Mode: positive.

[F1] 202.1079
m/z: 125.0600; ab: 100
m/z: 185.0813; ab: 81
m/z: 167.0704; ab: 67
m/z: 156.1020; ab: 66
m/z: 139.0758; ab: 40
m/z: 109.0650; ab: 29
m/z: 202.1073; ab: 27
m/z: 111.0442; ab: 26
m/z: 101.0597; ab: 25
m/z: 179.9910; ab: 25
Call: Composition C9H16NO4+; not identified further. Estimated probability 0.99. Observed at 62 s.

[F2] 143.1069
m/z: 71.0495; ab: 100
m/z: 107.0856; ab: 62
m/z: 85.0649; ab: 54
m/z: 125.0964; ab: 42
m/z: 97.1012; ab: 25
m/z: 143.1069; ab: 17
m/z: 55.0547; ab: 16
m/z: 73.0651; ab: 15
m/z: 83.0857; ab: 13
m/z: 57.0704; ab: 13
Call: Composition C8H15O2+; not identified further. Estimated probability 1.00. Observed at 63 s.

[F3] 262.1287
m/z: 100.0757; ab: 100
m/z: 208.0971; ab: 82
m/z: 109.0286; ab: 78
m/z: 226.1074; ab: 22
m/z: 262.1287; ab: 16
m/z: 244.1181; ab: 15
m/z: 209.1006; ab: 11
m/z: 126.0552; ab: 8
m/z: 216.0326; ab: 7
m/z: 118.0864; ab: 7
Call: Assigned ions: 208.0971 C11H14NO3+, 109.0286 C6H5O2+, 100.0757 C5H10NO+. Ion C11H20NO6+, likely [M+H]+ of C11H19NO6; structure open. Estimated probability 0.95. Observed at 63 s.
Structure candidates for C11H19NO6 [M+H]+, most likely first: CC(O)(CC(=O)O)CC(=O)NCCCCC(=O)O (in silico) 0.14; not listed 0.86

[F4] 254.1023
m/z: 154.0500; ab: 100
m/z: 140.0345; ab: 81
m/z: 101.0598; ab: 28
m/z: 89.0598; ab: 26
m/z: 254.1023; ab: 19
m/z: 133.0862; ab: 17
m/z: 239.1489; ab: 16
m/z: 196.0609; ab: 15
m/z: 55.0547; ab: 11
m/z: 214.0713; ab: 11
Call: Ion C12H16NO5+, likely [M+H]+ of C12H15NO5; structure open. Estimated probability 0.97. Observed at 64 s.

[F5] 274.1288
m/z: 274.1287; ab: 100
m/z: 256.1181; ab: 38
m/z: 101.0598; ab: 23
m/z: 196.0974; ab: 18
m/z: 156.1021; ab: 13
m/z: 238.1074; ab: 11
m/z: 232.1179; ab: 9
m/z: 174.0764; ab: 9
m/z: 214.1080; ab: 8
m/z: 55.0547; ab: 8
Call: Fragments: 256.1181 C12H18NO5+, 196.0974 C10H14NO3+, 156.1021 C8H14NO2+, 101.0598 C5H9O2+. Composition C12H20NO6+; not identified further. Estimated probability 0.99. Observed at 65 s.

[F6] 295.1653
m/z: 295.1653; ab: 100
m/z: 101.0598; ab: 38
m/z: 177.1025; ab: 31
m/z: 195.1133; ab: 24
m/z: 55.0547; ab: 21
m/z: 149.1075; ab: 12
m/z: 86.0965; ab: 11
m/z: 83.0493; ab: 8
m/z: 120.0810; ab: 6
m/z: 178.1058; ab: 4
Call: Composition C15H23N2O4+; not identified further. Estimated probability 0.95. Observed at 65 s.

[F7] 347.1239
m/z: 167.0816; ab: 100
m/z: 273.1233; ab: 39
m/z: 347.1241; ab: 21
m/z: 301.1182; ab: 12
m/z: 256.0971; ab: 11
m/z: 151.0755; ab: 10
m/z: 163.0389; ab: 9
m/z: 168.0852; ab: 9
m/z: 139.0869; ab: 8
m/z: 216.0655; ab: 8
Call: Fragment formulas: 301.1182 C16H17N2O4+, 273.1233 C15H17N2O3+, 256.0971 C15H14NO3+, 167.0816 C8H11N2O2+. Ion C17H19N2O6+, likely [M+H]+ of C17H18N2O6; structure open. Estimated probability 0.94. Observed at 66 s.

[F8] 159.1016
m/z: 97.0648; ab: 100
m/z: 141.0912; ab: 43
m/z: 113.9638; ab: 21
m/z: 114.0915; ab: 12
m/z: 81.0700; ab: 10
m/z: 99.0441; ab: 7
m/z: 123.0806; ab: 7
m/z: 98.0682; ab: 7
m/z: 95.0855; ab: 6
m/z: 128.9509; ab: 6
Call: Ion C8H15O3+, likely [M+H]+ of C8H14O3; structure open. Estimated probability 0.96. Observed at 66 s.

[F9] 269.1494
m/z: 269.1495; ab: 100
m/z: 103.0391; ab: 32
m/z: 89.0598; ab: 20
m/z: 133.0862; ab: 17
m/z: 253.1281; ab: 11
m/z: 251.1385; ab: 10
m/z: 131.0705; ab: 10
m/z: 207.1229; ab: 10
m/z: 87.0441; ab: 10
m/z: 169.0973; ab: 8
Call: Ion formula probably C13H21N2O4+. This ion alone may not settle the call. Estimated probability 0.56. Observed at 67 s.

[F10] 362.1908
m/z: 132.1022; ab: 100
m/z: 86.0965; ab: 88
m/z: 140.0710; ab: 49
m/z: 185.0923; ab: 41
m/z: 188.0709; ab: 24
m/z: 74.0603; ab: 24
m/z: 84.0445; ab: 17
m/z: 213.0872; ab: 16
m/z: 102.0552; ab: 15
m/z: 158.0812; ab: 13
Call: Ion C15H28N3O7+, likely [M+H]+ of C15H27N3O7; structure open. Estimated probability 0.94. Observed at 67 s.
Structure candidates for C15H27N3O7 [M+H]+, most likely first: Glu-Thr-Leu, CC(C)CC(NC(=O)C(NC(=O)C(N)CCC(=O)O)C(C)O)C(=O)O 0.07; Glu-Thr-Ile, CCC(C)C(NC(=O)C(NC(=O)C(N)CCC(=O)O)C(C)O)C(=O)O 0.04; not listed 0.89

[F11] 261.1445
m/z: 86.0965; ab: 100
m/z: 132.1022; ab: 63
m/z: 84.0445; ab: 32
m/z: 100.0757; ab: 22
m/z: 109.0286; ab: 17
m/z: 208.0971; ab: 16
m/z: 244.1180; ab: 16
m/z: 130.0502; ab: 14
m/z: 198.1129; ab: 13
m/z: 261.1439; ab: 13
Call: Level 3: C11H20N2O5 | [M+H]+ | gamma-Glutamylleucine or isomer | CC(C)CC(NC(=O)CCC(N)C(=O)O)C(=O)O. Observed at 68 s.

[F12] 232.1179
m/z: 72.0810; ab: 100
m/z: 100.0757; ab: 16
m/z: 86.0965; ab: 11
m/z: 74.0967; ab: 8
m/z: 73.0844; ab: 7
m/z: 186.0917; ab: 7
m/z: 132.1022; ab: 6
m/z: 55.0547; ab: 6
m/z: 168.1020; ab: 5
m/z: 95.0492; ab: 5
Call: Composition C10H18NO5+; not identified further. Class: Carboxylic acids and derivatives. Estimated probability 0.99. Observed at 68 s.

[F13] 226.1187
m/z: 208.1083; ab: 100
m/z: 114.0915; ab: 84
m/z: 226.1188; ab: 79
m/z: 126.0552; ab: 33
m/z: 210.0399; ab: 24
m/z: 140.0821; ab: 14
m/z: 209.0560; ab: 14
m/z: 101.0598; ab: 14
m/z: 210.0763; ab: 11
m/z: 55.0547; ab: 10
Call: Ion C10H16N3O3+, likely [M+H]+ of C10H15N3O3; structure open. Estimated probability 0.90. Observed at 68 s.

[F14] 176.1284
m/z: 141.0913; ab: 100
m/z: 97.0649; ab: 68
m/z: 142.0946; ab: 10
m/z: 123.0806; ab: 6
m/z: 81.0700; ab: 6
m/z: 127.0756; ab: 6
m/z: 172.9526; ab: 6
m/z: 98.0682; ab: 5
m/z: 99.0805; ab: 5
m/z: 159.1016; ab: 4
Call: Fragment formulas: 141.0913 C8H13O2+, 127.0756 C7H11O2+, 123.0806 C8H11O+, 99.0805 C6H11O+, 97.0649 C6H9O+, 81.0700 C6H9+. Ion C8H18NO3+, likely [M+NH4]+ of C8H14O3; structure open. Estimated probability 0.96. Observed at 69 s.
Structure candidates for C8H14O3 [M+NH4]+, most likely first: 5-ethyl-5-[(1R)-1-hydroxyethyl]oxolan-2-one, CCC1(C(C)O)CCC(=O)O1 0.05; 4-ethyl-5-oxohexanoic acid, CCC(CCC(=O)O)C(C)=O 0.05; 6-(1-hydroxyethyl)-5-methyloxan-2-one, CC(O)C1OC(=O)CCC1C 0.04; not listed 0.86

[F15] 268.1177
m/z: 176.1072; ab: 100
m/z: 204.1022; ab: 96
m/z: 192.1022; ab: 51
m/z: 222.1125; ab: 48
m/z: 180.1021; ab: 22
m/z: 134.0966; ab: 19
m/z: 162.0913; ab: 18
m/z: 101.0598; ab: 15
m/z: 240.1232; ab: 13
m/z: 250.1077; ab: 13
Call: Composition C13H18NO5+; not identified further. Estimated probability 0.99. Observed at 69 s.

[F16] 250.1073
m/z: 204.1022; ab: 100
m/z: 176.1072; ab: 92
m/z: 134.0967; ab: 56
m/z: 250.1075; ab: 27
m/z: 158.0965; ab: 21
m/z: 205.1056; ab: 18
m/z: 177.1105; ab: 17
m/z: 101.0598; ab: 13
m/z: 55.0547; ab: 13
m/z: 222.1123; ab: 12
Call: Composition C13H16NO4+; not identified further. Estimated probability 1.00. Observed at 69 s.

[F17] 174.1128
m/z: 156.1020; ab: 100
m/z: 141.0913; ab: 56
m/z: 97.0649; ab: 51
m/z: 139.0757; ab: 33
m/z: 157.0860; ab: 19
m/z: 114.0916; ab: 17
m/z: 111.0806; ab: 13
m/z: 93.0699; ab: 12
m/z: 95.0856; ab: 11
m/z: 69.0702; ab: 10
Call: Fragment formulas: 156.1020 C8H14NO2+, 97.0649 C6H9O+. Composition C8H16NO3+; not identified further. Estimated probability 0.94. Observed at 70 s.

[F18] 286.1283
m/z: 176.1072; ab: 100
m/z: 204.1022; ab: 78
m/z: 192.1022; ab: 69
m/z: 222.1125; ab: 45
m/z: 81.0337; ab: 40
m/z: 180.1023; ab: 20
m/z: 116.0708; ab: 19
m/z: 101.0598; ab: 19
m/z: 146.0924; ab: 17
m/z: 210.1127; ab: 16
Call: Ion C13H20NO6+, likely [M+H]+ of C13H19NO6; structure open. Estimated probability 0.95. Observed at 71 s.

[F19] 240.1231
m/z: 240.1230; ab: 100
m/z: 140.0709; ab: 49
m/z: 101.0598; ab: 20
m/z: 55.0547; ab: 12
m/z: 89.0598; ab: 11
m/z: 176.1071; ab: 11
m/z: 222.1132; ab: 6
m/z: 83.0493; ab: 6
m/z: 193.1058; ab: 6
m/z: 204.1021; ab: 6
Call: Assigned ions: 222.1132 C12H16NO3+, 176.1071 C11H14NO+, 140.0709 C7H10NO2+, 101.0598 C5H9O2+, 89.0598 C4H9O2+, 55.0547 C4H7+. Composition C12H18NO4+; not identified further. Estimated probability 0.93. Observed at 72 s.

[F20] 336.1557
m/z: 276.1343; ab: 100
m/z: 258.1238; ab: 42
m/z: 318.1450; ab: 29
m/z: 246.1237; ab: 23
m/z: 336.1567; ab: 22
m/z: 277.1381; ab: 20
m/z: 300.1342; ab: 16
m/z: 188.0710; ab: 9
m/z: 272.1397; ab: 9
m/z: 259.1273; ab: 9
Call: Ion C16H22N3O5+, likely [M+H]+ of C16H21N3O5; structure open. Estimated probability 0.93. Observed at 74 s.
